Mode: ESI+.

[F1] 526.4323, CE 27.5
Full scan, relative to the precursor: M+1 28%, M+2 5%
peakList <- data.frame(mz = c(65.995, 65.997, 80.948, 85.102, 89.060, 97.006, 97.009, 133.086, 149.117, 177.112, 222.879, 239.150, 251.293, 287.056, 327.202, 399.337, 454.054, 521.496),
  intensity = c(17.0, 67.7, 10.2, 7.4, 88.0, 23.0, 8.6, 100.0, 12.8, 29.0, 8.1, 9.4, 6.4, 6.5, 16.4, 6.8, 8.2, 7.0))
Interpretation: Composition C27H60NO8+; not identified further. Class: Organooxygen compounds. RT = 2.8 min

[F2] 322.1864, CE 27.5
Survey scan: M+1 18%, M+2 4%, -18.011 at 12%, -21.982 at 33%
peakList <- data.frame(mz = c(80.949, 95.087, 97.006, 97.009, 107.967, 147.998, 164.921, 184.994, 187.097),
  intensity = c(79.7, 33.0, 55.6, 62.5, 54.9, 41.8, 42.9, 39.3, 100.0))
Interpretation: Unassigned. RT = 3.4 min

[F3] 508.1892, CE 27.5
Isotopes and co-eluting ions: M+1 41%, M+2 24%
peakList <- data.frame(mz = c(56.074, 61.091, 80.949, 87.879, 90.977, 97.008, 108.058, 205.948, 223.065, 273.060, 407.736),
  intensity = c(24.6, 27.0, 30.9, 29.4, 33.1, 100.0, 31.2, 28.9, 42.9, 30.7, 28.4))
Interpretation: Not annotated. RT = 3.1 min

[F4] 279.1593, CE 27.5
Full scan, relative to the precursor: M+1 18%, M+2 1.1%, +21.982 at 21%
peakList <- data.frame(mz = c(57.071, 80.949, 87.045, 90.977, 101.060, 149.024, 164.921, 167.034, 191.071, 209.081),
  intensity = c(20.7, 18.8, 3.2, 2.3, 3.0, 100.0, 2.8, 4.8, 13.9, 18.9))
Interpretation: Likely formula C16H22O4 ([M+H]+, ion C16H23O4+). Class: Benzene and substituted derivatives. RT = 2.9 min.
Ranked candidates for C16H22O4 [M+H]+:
- 2-O-pentan-2-yl 1-O-propyl benzene-1,2-dicarboxylate, CCCOC(=O)c1ccccc1C(=O)OC(C)CCC (6%)
- Dibutyl phthalate, CCCCOC(=O)c1ccccc1C(=O)OCCCC (4%)
- Diisobutyl phthalate, CC(C)COC(=O)c1ccccc1C(=O)OCC(C)C (3%)
- none of these (87%)

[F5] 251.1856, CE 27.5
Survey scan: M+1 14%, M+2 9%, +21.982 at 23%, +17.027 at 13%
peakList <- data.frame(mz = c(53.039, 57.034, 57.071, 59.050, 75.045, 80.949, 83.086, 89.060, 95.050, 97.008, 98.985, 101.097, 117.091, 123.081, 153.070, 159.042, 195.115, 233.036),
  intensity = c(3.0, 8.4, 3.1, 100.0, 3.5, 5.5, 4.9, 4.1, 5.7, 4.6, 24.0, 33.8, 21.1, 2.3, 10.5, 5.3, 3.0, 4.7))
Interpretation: Likely formula C12H26O5 ([M+H]+, ion C12H27O5+). Class: Organooxygen compounds. RT = 2.8 min.
Ranked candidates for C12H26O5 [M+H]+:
- Tetrapropylene glycol, CC(O)COC(C)COC(C)COC(C)CO (31%)
- 1-[2-[2-(2-hydroxypropoxy)propoxy]propoxy]propan-2-ol, CC(O)COCC(C)OCC(C)OCC(C)O (6%)
- 3-[3-[3-(3-hydroxypropoxy)propoxy]propoxy]propan-1-ol, OCCCOCCCOCCCOCCCO (5%)
- CC(O)COC(C)COCC(C)OCC(C)O (3%)
- none of these (55%)

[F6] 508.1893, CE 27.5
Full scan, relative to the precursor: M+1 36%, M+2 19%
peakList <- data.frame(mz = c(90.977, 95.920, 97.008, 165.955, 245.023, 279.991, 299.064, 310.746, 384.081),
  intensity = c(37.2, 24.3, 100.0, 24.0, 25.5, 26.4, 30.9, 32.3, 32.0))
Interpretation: Unassigned. RT = 2.9 min

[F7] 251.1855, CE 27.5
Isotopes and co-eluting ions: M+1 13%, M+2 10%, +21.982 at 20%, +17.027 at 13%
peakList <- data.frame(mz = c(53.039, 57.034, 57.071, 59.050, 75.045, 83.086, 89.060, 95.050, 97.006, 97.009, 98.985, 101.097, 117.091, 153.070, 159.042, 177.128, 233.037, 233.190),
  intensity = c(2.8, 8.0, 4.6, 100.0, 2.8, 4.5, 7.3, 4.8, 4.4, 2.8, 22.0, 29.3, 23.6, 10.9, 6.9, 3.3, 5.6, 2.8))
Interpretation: Likely formula C12H26O5 ([M+H]+, ion C12H27O5+). RT = 3.0 min.
Ranked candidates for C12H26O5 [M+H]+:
- Tetrapropylene glycol, CC(O)COC(C)COC(C)COC(C)CO (31%)
- 1-[2-[2-(2-hydroxypropoxy)propoxy]propoxy]propan-2-ol, CC(O)COCC(C)OCC(C)OCC(C)O (6%)
- 3-[3-[3-(3-hydroxypropoxy)propoxy]propoxy]propan-1-ol, OCCCOCCCOCCCOCCCO (5%)
- CC(O)COC(C)COCC(C)OCC(C)O (3%)
- none of these (55%)

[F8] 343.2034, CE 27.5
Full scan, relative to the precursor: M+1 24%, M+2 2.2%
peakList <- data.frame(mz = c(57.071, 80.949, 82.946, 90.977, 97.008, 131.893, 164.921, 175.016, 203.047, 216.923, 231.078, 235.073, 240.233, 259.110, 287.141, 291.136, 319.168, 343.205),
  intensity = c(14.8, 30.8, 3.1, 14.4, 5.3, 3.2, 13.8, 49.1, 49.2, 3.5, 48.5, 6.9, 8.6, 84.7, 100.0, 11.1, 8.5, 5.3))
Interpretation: Likely formula C18H31O4P ([M+H]+, ion C18H32O4P+). RT = 2.7 min.
Ranked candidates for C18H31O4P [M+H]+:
- (2,4-ditert-butylphenyl) diethyl phosphate, CCOP(=O)(OCC)Oc1ccc(C(C)(C)C)cc1C(C)(C)C (33%)
- 2,6-ditert-butyl-4-diethoxyphosphorylphenol, CCOP(=O)(OCC)c1cc(C(C)(C)C)c(O)c(C(C)(C)C)c1 (13%)
- none of these (54%)

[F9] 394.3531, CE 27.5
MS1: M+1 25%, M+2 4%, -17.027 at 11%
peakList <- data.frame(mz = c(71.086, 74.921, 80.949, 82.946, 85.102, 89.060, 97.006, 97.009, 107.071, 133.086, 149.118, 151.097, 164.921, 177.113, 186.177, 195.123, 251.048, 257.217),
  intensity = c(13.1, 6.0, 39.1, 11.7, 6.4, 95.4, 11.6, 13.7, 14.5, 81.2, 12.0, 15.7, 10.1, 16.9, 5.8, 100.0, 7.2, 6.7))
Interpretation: Likely formula C21H44O5 ([M+NH4]+, ion C21H48NO5+). Class: Organooxygen compounds. RT = 3.2 min.
Ranked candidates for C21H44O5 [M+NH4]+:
- 2-[2-[2-(2-tridecoxyethoxy)ethoxy]ethoxy]ethanol, CCCCCCCCCCCCCOCCOCCOCCOCCO (23%)
- CCCCCCCCCCCC(C)OCCOCCOCCOCCO (in silico) (4%)
- none of these (73%)

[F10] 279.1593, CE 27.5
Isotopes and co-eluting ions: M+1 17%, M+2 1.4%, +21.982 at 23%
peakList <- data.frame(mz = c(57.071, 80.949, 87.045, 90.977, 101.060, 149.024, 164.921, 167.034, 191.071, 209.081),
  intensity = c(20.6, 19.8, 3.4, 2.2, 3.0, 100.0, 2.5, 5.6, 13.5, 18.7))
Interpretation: Likely formula C16H22O4 ([M+H]+, ion C16H23O4+). Class: Benzene and substituted derivatives. RT = 3.1 min.
Ranked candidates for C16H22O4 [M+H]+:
- 2-O-pentan-2-yl 1-O-propyl benzene-1,2-dicarboxylate, CCCOC(=O)c1ccccc1C(=O)OC(C)CCC (6%)
- Dibutyl phthalate, CCCCOC(=O)c1ccccc1C(=O)OCCCC (4%)
- Diisobutyl phthalate, CC(C)COC(=O)c1ccccc1C(=O)OCC(C)C (3%)
- none of these (87%)

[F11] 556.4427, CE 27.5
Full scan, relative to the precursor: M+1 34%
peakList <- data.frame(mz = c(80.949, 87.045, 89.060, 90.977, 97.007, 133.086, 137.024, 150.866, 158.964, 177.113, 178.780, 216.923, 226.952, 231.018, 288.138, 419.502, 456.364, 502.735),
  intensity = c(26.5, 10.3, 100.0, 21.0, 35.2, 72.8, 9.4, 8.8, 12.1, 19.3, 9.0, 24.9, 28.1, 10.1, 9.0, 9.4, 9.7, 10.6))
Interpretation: Likely formula C28H58O9 ([M+NH4]+, ion C28H62NO9+). Class: Organooxygen compounds. RT = 3.1 min.
Ranked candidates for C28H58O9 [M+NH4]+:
- Octaethylene glycol monododecyl ether, CCCCCCCCCCCCOCCOCCOCCOCCOCCOCCOCCOCCO (52%)
- none of these (48%)

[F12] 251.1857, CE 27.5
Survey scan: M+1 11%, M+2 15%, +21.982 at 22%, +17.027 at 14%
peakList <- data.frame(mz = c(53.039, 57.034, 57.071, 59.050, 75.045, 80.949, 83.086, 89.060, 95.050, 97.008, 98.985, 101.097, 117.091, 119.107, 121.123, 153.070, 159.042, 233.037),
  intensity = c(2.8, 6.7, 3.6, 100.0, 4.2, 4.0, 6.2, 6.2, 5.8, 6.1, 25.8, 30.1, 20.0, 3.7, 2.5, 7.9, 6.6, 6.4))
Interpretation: Likely formula C12H26O5 ([M+H]+, ion C12H27O5+). Class: Organooxygen compounds. RT = 3.4 min.
Ranked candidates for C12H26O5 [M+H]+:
- Tetrapropylene glycol, CC(O)COC(C)COC(C)COC(C)CO (31%)
- 1-[2-[2-(2-hydroxypropoxy)propoxy]propoxy]propan-2-ol, CC(O)COCC(C)OCC(C)OCC(C)O (6%)
- 3-[3-[3-(3-hydroxypropoxy)propoxy]propoxy]propan-1-ol, OCCCOCCCOCCCOCCCO (5%)
- CC(O)COC(C)COCC(C)OCC(C)O (3%)
- none of these (55%)

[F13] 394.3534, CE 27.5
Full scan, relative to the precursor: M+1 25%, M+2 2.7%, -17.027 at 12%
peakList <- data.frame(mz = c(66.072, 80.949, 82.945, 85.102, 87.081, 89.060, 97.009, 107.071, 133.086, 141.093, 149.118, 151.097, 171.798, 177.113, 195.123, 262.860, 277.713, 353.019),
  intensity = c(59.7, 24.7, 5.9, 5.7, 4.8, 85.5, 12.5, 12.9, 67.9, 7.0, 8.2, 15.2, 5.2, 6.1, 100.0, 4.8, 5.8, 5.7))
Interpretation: Likely formula C21H44O5 ([M+NH4]+, ion C21H48NO5+). Class: Organooxygen compounds. RT = 3.4 min.
Ranked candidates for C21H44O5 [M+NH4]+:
- 2-[2-[2-(2-tridecoxyethoxy)ethoxy]ethoxy]ethanol, CCCCCCCCCCCCCOCCOCCOCCOCCO (26%)
- CCCCCCCCCCCC(C)OCCOCCOCCOCCO (in silico) (4%)
- none of these (70%)

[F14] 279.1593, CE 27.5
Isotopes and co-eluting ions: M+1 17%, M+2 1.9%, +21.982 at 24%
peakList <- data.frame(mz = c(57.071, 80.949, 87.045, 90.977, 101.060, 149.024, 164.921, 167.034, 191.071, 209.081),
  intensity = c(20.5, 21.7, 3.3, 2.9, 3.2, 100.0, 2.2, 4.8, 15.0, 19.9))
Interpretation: Likely formula C16H22O4 ([M+H]+, ion C16H23O4+). RT = 2.7 min.
Ranked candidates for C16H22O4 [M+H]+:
- 2-O-pentan-2-yl 1-O-propyl benzene-1,2-dicarboxylate, CCCOC(=O)c1ccccc1C(=O)OC(C)CCC (6%)
- Dibutyl phthalate, CCCCOC(=O)c1ccccc1C(=O)OCCCC (4%)
- Diisobutyl phthalate, CC(C)COC(=O)c1ccccc1C(=O)OCC(C)C (3%)
- none of these (87%)

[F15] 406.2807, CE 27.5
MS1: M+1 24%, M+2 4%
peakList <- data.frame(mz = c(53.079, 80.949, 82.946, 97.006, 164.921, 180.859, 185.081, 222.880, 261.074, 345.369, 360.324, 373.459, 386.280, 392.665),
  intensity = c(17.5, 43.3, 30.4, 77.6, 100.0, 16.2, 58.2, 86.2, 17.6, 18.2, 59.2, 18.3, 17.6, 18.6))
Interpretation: Unknown. RT = 3.3 min

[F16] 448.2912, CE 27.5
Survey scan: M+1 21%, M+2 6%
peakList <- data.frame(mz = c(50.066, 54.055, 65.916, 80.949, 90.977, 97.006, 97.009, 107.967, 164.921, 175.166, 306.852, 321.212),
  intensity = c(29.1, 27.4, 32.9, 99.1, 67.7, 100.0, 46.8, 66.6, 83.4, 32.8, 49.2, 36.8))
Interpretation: No confident match or formula. RT = 3.0 min

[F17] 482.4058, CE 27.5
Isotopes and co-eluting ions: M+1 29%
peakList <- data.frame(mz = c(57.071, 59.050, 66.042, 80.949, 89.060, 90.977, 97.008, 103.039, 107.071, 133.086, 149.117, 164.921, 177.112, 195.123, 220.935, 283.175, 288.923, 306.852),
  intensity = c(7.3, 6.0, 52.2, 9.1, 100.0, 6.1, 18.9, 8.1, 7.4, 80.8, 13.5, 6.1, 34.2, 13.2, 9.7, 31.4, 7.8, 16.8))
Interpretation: Likely formula C25H52O7 ([M+NH4]+, ion C25H56NO7+). RT = 2.8 min.
Ranked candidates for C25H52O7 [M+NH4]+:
- CCCCCCCCCCCCCOCCOCCOCCOCCOCCOCCO (15%)
- CCCCCCCCCCCC(C)OCCOCCOCCOCCOCCOCCO (in silico) (5%)
- none of these (80%)

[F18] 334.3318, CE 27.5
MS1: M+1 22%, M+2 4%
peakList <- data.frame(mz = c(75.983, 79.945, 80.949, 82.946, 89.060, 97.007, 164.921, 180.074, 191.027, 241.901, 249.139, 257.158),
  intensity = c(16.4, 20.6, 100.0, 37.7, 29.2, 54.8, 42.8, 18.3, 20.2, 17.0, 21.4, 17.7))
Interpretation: Unknown. RT = 3.1 min

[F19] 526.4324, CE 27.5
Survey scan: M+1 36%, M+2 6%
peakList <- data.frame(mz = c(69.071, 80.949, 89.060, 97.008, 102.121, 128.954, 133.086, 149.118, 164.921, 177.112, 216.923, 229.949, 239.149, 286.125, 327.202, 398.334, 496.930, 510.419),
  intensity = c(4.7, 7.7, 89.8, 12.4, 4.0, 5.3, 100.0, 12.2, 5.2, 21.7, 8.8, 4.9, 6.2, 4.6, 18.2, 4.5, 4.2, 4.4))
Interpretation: Likely formula C27H56O8 ([M+NH4]+, ion C27H60NO8+). Class: Organooxygen compounds. RT = 3.5 min.
Ranked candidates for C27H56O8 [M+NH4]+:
- CCCCCCCCCCCCCOCCOCCOCCOCCOCCOCCOCCO (27%)
- CC(C)CCCCCCCCCCOCCOCCOCCOCCOCCOCCOCCO (7%)
- CCCCCCCCCCCC(C)OCCOCCOCCOCCOCCOCCOCCO (in silico) (4%)
- none of these (62%)

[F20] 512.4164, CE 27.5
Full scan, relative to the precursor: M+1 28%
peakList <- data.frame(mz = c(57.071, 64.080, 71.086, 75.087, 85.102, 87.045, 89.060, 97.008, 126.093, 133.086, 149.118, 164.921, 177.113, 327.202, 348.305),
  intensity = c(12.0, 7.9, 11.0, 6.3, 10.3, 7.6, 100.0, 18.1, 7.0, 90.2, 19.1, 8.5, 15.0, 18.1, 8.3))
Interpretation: Likely formula C26H54O8 ([M+NH4]+, ion C26H58NO8+). Class: Organooxygen compounds. RT = 2.8 min.
Ranked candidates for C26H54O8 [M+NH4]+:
- Dodecylheptaglycol, CCCCCCCCCCCCOCCOCCOCCOCCOCCOCCOCCO (32%)
- CCCCCCCCCCC(C)OCCOCCOCCOCCOCCOCCOCCO (in silico) (4%)
- none of these (64%)

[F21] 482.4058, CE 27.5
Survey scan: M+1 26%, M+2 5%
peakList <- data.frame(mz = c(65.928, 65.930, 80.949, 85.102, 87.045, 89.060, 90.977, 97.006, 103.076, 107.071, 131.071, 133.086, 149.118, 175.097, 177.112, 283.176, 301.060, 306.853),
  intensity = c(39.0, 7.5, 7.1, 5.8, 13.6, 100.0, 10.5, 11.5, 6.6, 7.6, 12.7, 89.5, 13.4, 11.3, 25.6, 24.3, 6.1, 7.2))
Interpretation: Likely formula C25H52O7 ([M+NH4]+, ion C25H56NO7+). RT = 3.2 min.
Ranked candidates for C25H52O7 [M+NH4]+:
- CCCCCCCCCCCCCOCCOCCOCCOCCOCCOCCO (24%)
- CCCCCCCCCCCC(C)OCCOCCOCCOCCOCCOCCO (in silico) (5%)
- none of these (71%)

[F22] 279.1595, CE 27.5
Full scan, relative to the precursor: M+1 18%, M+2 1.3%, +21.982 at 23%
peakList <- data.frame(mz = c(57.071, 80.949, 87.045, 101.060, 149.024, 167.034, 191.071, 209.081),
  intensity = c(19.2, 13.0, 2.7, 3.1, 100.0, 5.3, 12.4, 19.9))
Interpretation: Likely formula C16H22O4 ([M+H]+, ion C16H23O4+). Class: Benzene and substituted derivatives. RT = 3.4 min.
Ranked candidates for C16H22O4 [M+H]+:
- 2-O-pentan-2-yl 1-O-propyl benzene-1,2-dicarboxylate, CCCOC(=O)c1ccccc1C(=O)OC(C)CCC (6%)
- Dibutyl phthalate, CCCCOC(=O)c1ccccc1C(=O)OCCCC (4%)
- Diisobutyl phthalate, CC(C)COC(=O)c1ccccc1C(=O)OCC(C)C (3%)
- none of these (87%)

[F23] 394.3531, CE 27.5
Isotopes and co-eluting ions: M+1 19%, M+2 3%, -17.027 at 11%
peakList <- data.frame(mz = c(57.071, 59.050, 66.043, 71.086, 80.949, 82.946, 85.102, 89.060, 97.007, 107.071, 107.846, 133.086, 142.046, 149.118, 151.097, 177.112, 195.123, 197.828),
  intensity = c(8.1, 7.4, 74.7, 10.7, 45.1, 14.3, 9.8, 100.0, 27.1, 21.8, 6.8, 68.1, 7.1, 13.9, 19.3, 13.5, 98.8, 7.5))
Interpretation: Likely formula C21H44O5 ([M+NH4]+, ion C21H48NO5+). Class: Organooxygen compounds. RT = 3.0 min.
Ranked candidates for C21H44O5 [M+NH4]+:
- 2-[2-[2-(2-tridecoxyethoxy)ethoxy]ethoxy]ethanol, CCCCCCCCCCCCCOCCOCCOCCOCCO (13%)
- 2-[2-[2-(2-tridecan-7-yloxyethoxy)ethoxy]ethoxy]ethanol, CCCCCCC(CCCCCC)OCCOCCOCCOCCO (6%)
- CCCCCCCCCCCC(C)OCCOCCOCCOCCO (in silico) (4%)
- none of these (77%)

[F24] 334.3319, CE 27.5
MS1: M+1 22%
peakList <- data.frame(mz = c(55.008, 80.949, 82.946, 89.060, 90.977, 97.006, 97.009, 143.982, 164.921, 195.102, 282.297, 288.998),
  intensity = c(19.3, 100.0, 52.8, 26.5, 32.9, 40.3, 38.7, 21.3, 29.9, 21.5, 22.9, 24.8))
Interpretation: No confident match or formula. RT = 3.3 min

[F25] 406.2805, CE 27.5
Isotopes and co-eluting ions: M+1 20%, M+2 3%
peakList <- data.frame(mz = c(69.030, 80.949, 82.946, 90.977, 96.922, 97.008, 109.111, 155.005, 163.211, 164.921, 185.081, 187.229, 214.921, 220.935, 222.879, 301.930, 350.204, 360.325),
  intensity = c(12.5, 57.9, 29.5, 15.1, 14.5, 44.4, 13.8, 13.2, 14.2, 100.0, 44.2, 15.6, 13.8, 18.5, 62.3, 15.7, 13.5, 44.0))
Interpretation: No annotation. RT = 3.2 min

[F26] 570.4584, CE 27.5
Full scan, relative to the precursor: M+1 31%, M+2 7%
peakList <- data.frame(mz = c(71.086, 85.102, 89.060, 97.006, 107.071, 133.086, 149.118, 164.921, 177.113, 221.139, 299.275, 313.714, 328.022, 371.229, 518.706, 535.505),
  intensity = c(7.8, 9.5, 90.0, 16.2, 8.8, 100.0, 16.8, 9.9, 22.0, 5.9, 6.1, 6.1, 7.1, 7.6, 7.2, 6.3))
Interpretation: Likely formula C29H60O9 ([M+NH4]+, ion C29H64NO9+). Class: Organooxygen compounds. RT = 3.4 min.
Ranked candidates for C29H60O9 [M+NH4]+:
- CCCCCCCCCCCCCOCCOCCOCCOCCOCCOCCOCCOCCO (18%)
- CCCCCCCCCCCC(C)OCCOCCOCCOCCOCCOCCOCCOCCO (10%)
- CCCCCCCCCCOCCOCCOCCOCCOCCOCCOCCOCCOC(C)C (5%)
- CC(C)CCCCCCCCCCOCCOCCOCCOCCOCCOCCOCCOCCO (3%)
- none of these (64%)

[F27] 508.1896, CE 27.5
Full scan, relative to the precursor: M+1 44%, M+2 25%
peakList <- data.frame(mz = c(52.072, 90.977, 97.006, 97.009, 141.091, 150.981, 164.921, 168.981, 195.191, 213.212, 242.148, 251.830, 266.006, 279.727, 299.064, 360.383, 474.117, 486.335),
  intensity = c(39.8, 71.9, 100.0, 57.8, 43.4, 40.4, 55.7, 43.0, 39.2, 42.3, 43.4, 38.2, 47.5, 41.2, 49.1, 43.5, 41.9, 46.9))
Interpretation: Unknown. RT = 3.2 min

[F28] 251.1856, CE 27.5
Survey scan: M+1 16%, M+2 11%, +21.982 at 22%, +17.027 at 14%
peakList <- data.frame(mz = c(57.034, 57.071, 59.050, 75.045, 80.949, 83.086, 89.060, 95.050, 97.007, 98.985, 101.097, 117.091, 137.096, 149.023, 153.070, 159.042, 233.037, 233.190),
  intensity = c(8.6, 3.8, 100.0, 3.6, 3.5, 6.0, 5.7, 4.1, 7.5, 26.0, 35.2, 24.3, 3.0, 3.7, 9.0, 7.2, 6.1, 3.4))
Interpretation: Likely formula C12H26O5 ([M+H]+, ion C12H27O5+). Class: Organooxygen compounds. RT = 3.2 min.
Ranked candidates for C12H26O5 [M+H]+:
- Tetrapropylene glycol, CC(O)COC(C)COC(C)COC(C)CO (31%)
- 1-[2-[2-(2-hydroxypropoxy)propoxy]propoxy]propan-2-ol, CC(O)COCC(C)OCC(C)OCC(C)O (6%)
- 3-[3-[3-(3-hydroxypropoxy)propoxy]propoxy]propan-1-ol, OCCCOCCCOCCCOCCCO (5%)
- CC(O)COC(C)COCC(C)OCC(C)O (3%)
- none of these (55%)

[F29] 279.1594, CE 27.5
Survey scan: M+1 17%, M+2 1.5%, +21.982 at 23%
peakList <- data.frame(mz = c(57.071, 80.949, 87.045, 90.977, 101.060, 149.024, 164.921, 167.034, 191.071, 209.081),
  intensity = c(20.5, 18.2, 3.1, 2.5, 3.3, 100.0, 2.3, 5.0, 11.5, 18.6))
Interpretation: Likely formula C16H22O4 ([M+H]+, ion C16H23O4+). Class: Benzene and substituted derivatives. RT = 3.2 min.
Ranked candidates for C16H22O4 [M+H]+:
- 2-O-pentan-2-yl 1-O-propyl benzene-1,2-dicarboxylate, CCCOC(=O)c1ccccc1C(=O)OC(C)CCC (6%)
- Dibutyl phthalate, CCCCOC(=O)c1ccccc1C(=O)OCCCC (4%)
- Diisobutyl phthalate, CC(C)COC(=O)c1ccccc1C(=O)OCC(C)C (3%)
- none of these (87%)

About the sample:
Organism or sample type: Homo sapiens
Acquired on: Thermo Q Exactive Orbitrap
Sample: time: day 19; extract: hexane phase; material: Adipocyte spheroids; method: hexane phase; reversed phase C18; positive mode; strain: TERT-hWA; treatment: adipogenic differentiation cocktail
Dataset: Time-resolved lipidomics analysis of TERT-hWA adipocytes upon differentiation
